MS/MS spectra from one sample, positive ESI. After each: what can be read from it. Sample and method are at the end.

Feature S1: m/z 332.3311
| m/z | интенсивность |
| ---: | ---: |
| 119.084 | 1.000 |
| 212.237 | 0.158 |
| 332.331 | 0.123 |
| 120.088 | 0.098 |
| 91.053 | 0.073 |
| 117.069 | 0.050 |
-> Composition C23H42N+; not identified further. Class: Benzene and substituted derivatives. (p = 1.00). Elutes at 446 s.

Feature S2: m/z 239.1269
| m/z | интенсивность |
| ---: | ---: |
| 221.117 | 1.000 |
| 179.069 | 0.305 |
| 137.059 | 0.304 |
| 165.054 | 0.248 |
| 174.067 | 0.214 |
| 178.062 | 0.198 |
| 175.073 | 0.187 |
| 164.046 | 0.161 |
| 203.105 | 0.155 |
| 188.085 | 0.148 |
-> Assigned ions: 221.117 C13H17O3+, 179.069 C10H11O3+. Ion C13H19O4+, likely [M+H]+ of C13H18O4; structure open. Class: Benzene and substituted derivatives. (p = 0.98). Elutes at 455 s.
Ranked candidates for C13H18O4 [M+H]+: 0.14 4-O-methylolivetolcarboxylic acid, CCCCCc1cc(OC)cc(O)c1C(=O)O; 0.03 4-hydroxy-2-methoxy-6-pentylbenzoic acid, CCCCCc1cc(O)cc(OC)c1C(=O)O (in silico); 0.83 none of these

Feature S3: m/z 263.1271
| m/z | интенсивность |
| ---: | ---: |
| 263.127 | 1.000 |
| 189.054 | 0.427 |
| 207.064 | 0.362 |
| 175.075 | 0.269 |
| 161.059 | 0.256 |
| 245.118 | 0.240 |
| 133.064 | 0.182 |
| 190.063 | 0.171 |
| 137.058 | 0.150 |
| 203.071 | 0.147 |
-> Composition C15H19O4+; not identified further. (p = 1.00). Elutes at 456 s.

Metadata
Source given for the study: food metagenome
Instrument: maXis
Study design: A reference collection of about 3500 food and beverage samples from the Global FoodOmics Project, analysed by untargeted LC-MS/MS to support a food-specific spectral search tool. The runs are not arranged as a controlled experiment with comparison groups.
Material: food and beverage
Method: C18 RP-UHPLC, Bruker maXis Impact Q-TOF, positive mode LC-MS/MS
Extract: ethanol
Data set: Global Foodomics dataset 3500
MassIVE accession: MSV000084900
